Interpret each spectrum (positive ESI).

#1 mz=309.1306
309.1307 [100] precursor
292.1553 [2]
291.1520 [2]
291.1199 [8] C12H15N6O3+ (loss of H2O)
265.1405 [3] C11H17N6O2+ (loss of CO2)
251.1250 [2] C10H15N6O2+ (loss of C2H2O2)
247.1305 [3] C11H15N6O+ (loss of CH2O3)
209.1288 [7]
204.0770 [3] C10H10N3O2+
181.0498 [3]
163.1240 [4] C10H15N2+
149.0963 [2]
147.0803 [2]
125.0960 [4] C8H13O+
120.0810 [3] C8H10N+
111.0805 [2] C7H11O+
109.0648 [3] C7H9O+
101.0597 [3] C5H9O2+
99.0808 [2] C6H11O+
99.0441 [7] C5H7O2+
97.0645 [2] C6H9O+
95.0491 [2] C6H7O+
87.0443 [2] C4H7O2+
86.0966 [2] C5H12N+
84.0809 [6] C5H10N+
83.0491 [2] C5H7O+
70.0654 [3] C4H8N+
55.0547 [3] C4H7+
ID: Ion C12H17N6O4+; neutral C12H16N6O4, RDBE 8; structure open. It comes off at 2.5 min.

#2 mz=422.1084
422.1054 [6] precursor
404.0984 [13] C19H18NO9+ (loss of H2O)
391.1942 [23]
268.0814 [38] C12H14NO6+
250.0711 [38] C12H12NO5+
183.0659 [2]
181.0493 [3]
167.0704 [3]
137.0235 [34] C7H5O3+
127.0390 [13] C6H7O3+
124.0395 [100] C6H6NO2+
109.0285 [19] C6H5O2+
106.0288 [75] C6H4NO+
99.0441 [5] C5H7O2+
97.0284 [7] C5H5O2+
86.0966 [2]
85.0287 [12] C4H5O2+
84.0812 [2]
81.0338 [18] C5H5O+
70.0655 [2]
69.0340 [11] C4H5O+
ID: C19H20NO10+; most likely C19H19NO10 as [M+H]+. No structure assigned. It comes off at 2.5 min.

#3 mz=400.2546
283.1756 [17] C12H27O7+
219.1236 [3]
177.1121 [7] C8H17O4+
167.0709 [6] C9H11O3+
133.0862 [26] C6H13O3+
131.0706 [3]
120.0808 [2]
109.0650 [7] C7H9O+
102.0632 [2]
101.0598 [100] C5H9O2+
95.0491 [2]
89.0598 [36] C4H9O2+
87.0442 [23] C4H7O2+
86.0965 [3]
84.0809 [3]
83.0494 [27] C5H7O+
73.0287 [3]
70.0655 [6]
ID: C17H38NO9+; most likely C17H34O9 as [M+NH4]+. No structure assigned. It comes off at 2.5 min.

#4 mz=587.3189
427.3342 [3]
375.2001 [4]
306.9702 [4]
261.9970 [3]
249.0750 [3]
247.1435 [7] C14H19N2O2+
241.1333 [3]
219.1504 [5]
214.1289 [3]
213.1236 [100] C10H17N2O3+
212.2576 [3]
207.7983 [3]
181.0956 [3]
161.1742 [3]
120.0808 [20] C8H10N+
118.0319 [3]
116.0710 [22] C5H10NO2+
101.0711 [25] C4H9N2O+
86.0970 [3]
84.0445 [12] C4H6NO+
72.0809 [4]
70.0655 [33] C4H8N+
55.0724 [3]
ID: C29H43N6O7+; most likely C29H42N6O7 as [M+H]+. No structure assigned. Class: Polypeptides. It comes off at 2.6 min.
Structure candidates for C29H42N6O7 [M+H]+, most likely first: CC(C)C(NC(=O)C(N)Cc1ccccc1)C(=O)NC(CCC(N)=O)C(=O)N1CCCC1C(=O)N1CCCC1C(=O)O (in silico) (0.15) | not listed (0.85)

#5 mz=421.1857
421.1905 [26] precursor
347.1490 [48] C19H23O6+ (loss of C3H6O2)
346.1414 [33] C19H22O6+•
332.1257 [12] C18H20O6+•
329.1389 [16] C19H21O5+ (loss of C3H8O3)
301.1069 [26] C17H17O5+
297.1116 [10]
283.0969 [12]
279.1019 [10]
271.0964 [13] C16H15O4+
269.0811 [12]
193.0865 [12] C11H13O3+
181.0861 [82] C10H13O3+
180.0780 [10] C10H12O3+•
179.0707 [13] C10H11O3+
175.0756 [100] C11H11O2+
167.0705 [86] C9H11O3+
163.0760 [10] C10H11O2+
157.0651 [18] C11H9O+
153.0545 [26] C8H9O3+
149.0599 [31] C9H9O2+
147.0807 [11] C10H11O+
147.0442 [29] C9H7O2+
137.0598 [21] C8H9O2+
129.0695 [8] C10H9+
123.0444 [10] C7H7O2+
121.0652 [18] C8H9O+
107.0494 [15] C7H7O+
ID: C22H29O8+; most likely C22H28O8 as [M+H]+. No structure assigned. It comes off at 2.7 min.

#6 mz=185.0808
185.0811 [29] precursor
170.0576 [6]
167.1070 [3]
154.0627 [31] C8H10O3+•
153.0548 [100] C8H9O3+ (loss of CH4O)
139.1118 [5]
139.0391 [4] C7H7O3+ (loss of C2H6O)
126.0914 [18]
125.0598 [47] C7H9O2+ (loss of C2H4O2)
123.1169 [4]
121.1013 [12]
110.0363 [8]
95.0855 [5] C7H11+ (loss of C2H2O4)
86.0966 [3]
83.0857 [2]
81.0702 [4] C6H9+
71.0495 [9] C4H7O+
56.9653 [2]
ID: C9H13O4+; most likely C9H12O4 as [M+H]+. No structure assigned. It comes off at 2.7 min.
Structure candidates for C9H12O4 [M+H]+, most likely first: 2,4,5-trimethoxyphenol, COc1cc(OC)c(OC)cc1O (0.20) | 3,4,5-Trimethoxyphenol, COc1cc(O)cc(OC)c1OC (0.08) | not listed (0.72)

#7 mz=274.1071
274.1074 [100] precursor
233.0475 [1]
228.1962 [1]
215.0372 [2]
189.1277 [5]
173.1173 [2]
153.0912 [3] C9H13O2+
149.0598 [4] C9H9O2+
131.0492 [41] C9H7O+
126.0551 [64] C6H8NO2+
109.1015 [3]
107.0492 [20] C7H7O+
103.0543 [38] C8H7+
86.0601 [3] C4H8NO+
79.0543 [6] C6H7+
ID: The ion is C15H16NO4+. It comes off at 2.8 min.

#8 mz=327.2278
327.2271 [100] precursor
311.2063 [5]
309.2167 [56] C17H29N2O3+ (loss of H2O)
309.1270 [3]
308.1491 [3]
291.2062 [29] C17H27N2O2+ (loss of 2 H2O)
263.0712 [4]
237.1611 [26]
211.0759 [5]
191.1550 [6] C12H19N2+
181.0503 [5]
180.1023 [3] C10H14NO2+
161.0959 [4] C11H13O+
133.0859 [17]
127.0755 [3] C7H11O2+
125.0956 [4] C8H13O+
123.0801 [3] C8H11O+
123.0432 [3] C7H7O2+
117.0914 [4] C6H13O2+
102.0913 [6] C5H12NO+
99.0442 [4] C5H7O2+
93.0702 [3] C7H9+
89.0598 [40]
86.0967 [4] C5H12N+
84.0446 [4] C4H6NO+
81.0334 [4] C5H5O+
73.0651 [5] C4H9O+
70.0654 [4] C4H8N+
ID: Best ion formula, uncertain: C17H31N2O4+. This ion alone may not settle the call. It comes off at 2.8 min.

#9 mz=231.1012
231.1019 [100] precursor
216.0785 [26] C13H12O3+•
213.1282 [5]
201.0548 [5] C12H9O3+ (loss of C2H6)
199.0757 [16] C13H11O2+ (loss of CH4O)
198.0680 [14] C13H10O2+•
189.1280 [5]
189.0905 [2] C12H13O2+ (loss of C2H2O)
187.0751 [4] C12H11O2+ (loss of C2H4O)
185.1330 [2]
185.0967 [2] C13H13O+ (loss of CH2O2)
175.0760 [2] C11H11O2+ (loss of C3H4O)
174.0676 [2]
173.0963 [8] C12H13O+ (loss of C2H2O2)
171.1168 [7]
171.0807 [22] C12H11O+ (loss of C2H4O2)
170.0727 [23] C12H10O+•
169.0648 [5] C12H9O+ (loss of C2H6O2)
161.0963 [2] C11H13O+ (loss of C3H2O2)
157.1017 [4] C12H13+ (loss of C2H2O3)
153.0699 [7] C12H9+ (loss of C2H6O3)
145.1014 [4] C11H13+ (loss of C3H2O3)
143.0858 [13] C11H11+ (loss of C3H4O3)
142.0777 [7] C11H10+•
141.0700 [5] C11H9+ (loss of C3H6O3)
128.0619 [7] C10H8+•
107.0856 [2] C8H11+
72.0811 [2]
ID: The ion is C14H15O3+. It comes off at 2.8 min.

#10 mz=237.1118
237.1109 [69] precursor
220.1328 [8]
220.1065 [7]
219.1018 [100] C13H15O3+ (loss of H2O)
207.1018 [23] C12H15O3+ (loss of CH2O)
205.0860 [9] C12H13O3+ (loss of CH4O)
193.0859 [5] C11H13O3+ (loss of C2H4O)
192.0780 [9]
189.0913 [6] C12H13O2+ (loss of CH4O2)
187.0754 [75] C12H11O2+ (loss of CH6O2)
177.0909 [12] C11H13O2+ (loss of C2H4O2)
175.0755 [17] C11H11O2+ (loss of C2H6O2)
169.0770 [4]
161.0600 [4] C10H9O2+ (loss of C3H8O2)
159.0806 [64] C11H11O+ (loss of C2H6O3)
149.0960 [5] C10H13O+ (loss of C3H4O3)
147.0804 [7] C10H11O+ (loss of C3H6O3)
145.0651 [8] C10H9O+ (loss of C3H8O3)
144.0571 [17] C10H8O+•
141.0697 [9] C11H9+ (loss of C2H8O4)
131.0856 [37] C10H11+
129.0699 [12] C10H9+
123.0805 [5] C8H11O+
117.0699 [5] C9H9+
115.0544 [5] C9H7+
107.0489 [5] C7H7O+
96.0445 [5]
91.0543 [5] C7H7+
ID: C13H17O4+; most likely C13H16O4 as [M+H]+. No structure assigned. It comes off at 2.8 min.

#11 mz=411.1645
393.1860 [4]
279.1628 [17]
278.1613 [57]
250.1163 [6]
249.1122 [100] C14H17O4+
249.0734 [3]
233.1173 [44] C14H17O3+
219.1015 [11] C13H15O3+
217.0865 [3]
201.0912 [19] C13H13O2+
189.0908 [3]
187.0759 [7] C12H11O2+
181.0503 [11] C9H9O4+
173.0963 [11] C12H13O+
167.0704 [4] C9H11O3+
159.0807 [6] C11H11O+
145.0652 [6] C10H9O+
136.0621 [6]
131.0857 [4] C10H11+
127.0386 [5] C6H7O3+
99.0444 [5] C5H7O2+
97.0285 [11] C5H5O2+
87.0441 [4] C4H7O2+
86.0965 [3]
85.0286 [27] C4H5O2+
84.0811 [5]
70.0655 [6]
69.0338 [9] C4H5O+
ID: The ion is C20H27O9+. It comes off at 2.8 min.

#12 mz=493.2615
493.2634 [100] precursor
436.2253 [8]
435.2204 [90] C18H36NaO10+ (loss of C3H6O)
435.1599 [2]
181.0497 [2]
86.0969 [4]
ID: C21H42NaO11+; most likely C21H42O11 as [M+Na]+. No structure assigned. This ion alone may not settle the call. It comes off at 2.8 min.

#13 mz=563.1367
563.1373 [100] precursor
548.3160 [5]
432.8511 [4]
366.6653 [5]
366.0890 [5]
365.0846 [49] C15H18NaO9+
361.2596 [5]
221.0425 [16] C9H10NaO5+
205.0475 [43] C9H10NaO4+
181.0496 [10] C9H9O4+
177.1131 [8] C8H17O4+
161.0943 [4] C9H14NaO+
148.8252 [4]
133.0862 [44] C6H13O3+
121.0522 [4]
113.0594 [4] C6H9O2+
89.0598 [88] C4H9O2+
87.0443 [21] C4H7O2+
ID: C24H28NaO14+; most likely C24H28O14 as [M+Na]+. No structure assigned. Class: Tannins. It comes off at 2.8 min.
Structure candidates for C24H28O14 [M+Na]+, most likely first: COc1cc(C(=O)OCC2OC(Oc3c(OC)cc(C(=O)O)cc3OC)C(O)C(O)C2O)cc(OC)c1O (0.43) | COc1cc(C(=O)OCC2OC(OC(=O)c3cc(OC)c(O)c(OC)c3)C(O)C(O)C2O)cc(OC)c1O (0.28) | not listed (0.29)

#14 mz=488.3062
454.9724 [4]
371.2292 [15] C16H35O9+
246.2680 [3]
181.0497 [38] C9H9O4+
177.1119 [14] C8H17O4+
133.0860 [46] C6H13O3+
129.1022 [6]
101.0598 [100] C5H9O2+
89.0598 [64] C4H9O2+
87.0443 [20] C4H7O2+
86.0965 [12]
84.0812 [4]
83.0493 [36] C5H7O+
71.0496 [6] C4H7O+
70.0656 [5]
55.0546 [3]
ID: C21H46NO11+; most likely C21H42O11 as [M+NH4]+. No structure assigned. It comes off at 2.8 min.

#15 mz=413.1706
292.0987 [7]
291.0975 [100] C14H15N2O5+
247.1074 [5] C13H15N2O3+
245.0924 [17] C13H13N2O3+
235.1078 [16] C12H15N2O3+
217.0971 [8] C12H13N2O2+
190.0865 [45] C11H12NO2+
172.0760 [4] C11H10NO+
164.0707 [2]
146.0965 [4] C10H12N+
144.0809 [7] C10H10N+
133.0647 [13] C9H9O+
117.0700 [2]
115.0545 [6] C9H7+
ID: C22H25N2O6+; most likely C22H24N2O6 as [M+H]+. No structure assigned. Class: Carboxylic acids and derivatives. It comes off at 2.8 min.
Structure candidates for C22H24N2O6 [M+H]+, most likely first: O=C(O)CN1C(=O)C(NC(CC(O)c2ccccc2)C(=O)O)CCc2ccccc21 (in silico) (0.19) | not listed (0.81)

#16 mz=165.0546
165.0549 [100] precursor
147.1171 [5]
147.0805 [12]
142.9675 [3]
137.0961 [9]
137.0599 [3] C8H9O2+ (loss of CO)
136.0758 [9]
123.1170 [3]
123.0805 [15]
122.0316 [3]
121.1013 [3]
121.0285 [75] C7H5O2+ (loss of C2H4O)
119.0856 [13]
111.0442 [3]
109.1013 [4]
109.0649 [5] C7H9O+ (loss of C2O2)
107.0856 [6]
107.0495 [2]
105.0700 [7]
105.0335 [7] C7H5O+ (loss of C2H4O2)
95.0856 [7]
95.0492 [6] C6H7O+ (loss of C3H2O2)
93.0699 [5] C7H9+ (loss of C2O3)
91.0542 [5] C7H7+ (loss of C2H2O3)
81.0700 [6] C6H9+ (loss of C3O3)
79.0544 [3]
69.0339 [2]
67.0547 [3]
ID: The ion is C9H9O3+. It comes off at 2.9 min.

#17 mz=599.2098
599.2089 [29] precursor
250.1160 [7]
249.1120 [31] C14H17O4+
219.0632 [6] C10H12NaO4+
206.0507 [3]
205.0473 [100] C9H10NaO4+
102.0913 [5]
ID: C29H36NaO12+; most likely C29H36O12 as [M+Na]+. No structure assigned. It comes off at 2.9 min.

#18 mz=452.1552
268.0817 [19] C12H14NO6+
250.0709 [2]
186.0845 [5]
185.0810 [100] C9H13O4+
154.0623 [4]
153.0547 [28] C8H9O3+
125.0595 [3]
124.0394 [11] C6H6NO2+
106.0287 [5] C6H4NO+
ID: C21H26NO10+; most likely C21H25NO10 as [M+H]+. No structure assigned. It comes off at 3.1 min.
Structure candidates for C21H25NO10 [M+H]+, most likely first: COc1cc(OC2OC(COC(=O)c3cccnc3)C(O)C(O)C2O)cc(OC)c1OC (in silico) (0.22) | not listed (0.78)

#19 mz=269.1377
269.1360 [29] precursor
251.1274 [27] C14H19O4+ (loss of H2O)
250.1503 [8]
233.1179 [7] C14H17O3+ (loss of 2 H2O)
210.1208 [20]
209.1174 [30] C12H17O3+ (loss of C2H4O2)
205.1223 [9] C13H17O2+ (loss of CH2O2 + H2O)
187.1123 [7] C13H15O+ (loss of CH6O4)
163.1121 [7] C11H15O+
139.1117 [7] C9H15O+
139.0757 [11] C8H11O2+
129.0546 [11] C6H9O3+
127.0753 [24] C7H11O2+
125.0961 [32] C8H13O+
125.0598 [100] C7H9O2+
123.0806 [7] C8H11O+
121.1013 [6] C9H13+
112.0757 [6]
111.0803 [13] C7H11O+
109.0651 [6] C7H9O+
101.0598 [34] C5H9O2+
99.0441 [6] C5H7O2+
97.0648 [8] C6H9O+
95.0855 [9] C7H11+
83.0495 [6] C5H7O+
81.0700 [8] C6H9+
69.0338 [10] C4H5O+
55.0548 [9] C4H7+
ID: The ion is C14H21O5+. It comes off at 3.2 min.

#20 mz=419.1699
401.1602 [11] C22H25O7+ (loss of H2O)
253.1080 [7] C13H17O5+
221.0809 [3]
207.0657 [6] C11H11O4+
195.0644 [5] C10H11O4+
193.0858 [21] C11H13O3+
181.0501 [6] C9H9O4+
175.0760 [2]
168.0742 [5]
167.0704 [100] C9H11O3+
161.0598 [35] C10H9O2+
149.0594 [3]
133.0648 [10] C9H9O+
107.0494 [5] C7H7O+
105.0700 [7] C8H9+
99.0441 [3]
89.0598 [3]
ID: C22H27O8+; most likely C22H26O8 as [M+H]+. No structure assigned. Class: Furanoid lignans. It comes off at 3.4 min.
Structure candidates for C22H26O8 [M+H]+, most likely first: 3,4-bis[(4-hydroxy-3,5-dimethoxyphenyl)methyl]oxolan-2-one, COc1cc(CC2COC(=O)C2Cc2cc(OC)c(O)c(OC)c2)cc(OC)c1O (in silico) (0.11) | not listed (0.89)

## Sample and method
Organism or sample type: Homo sapiens
Instrument: Q Exactive
Method: C18 RP-UHPLC Q Exactive positive
Swab type: S2
Extract: 100% water
Material: feces
Project: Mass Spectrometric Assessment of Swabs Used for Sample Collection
Keywords: Swab, metabolomics, GNPS, feces
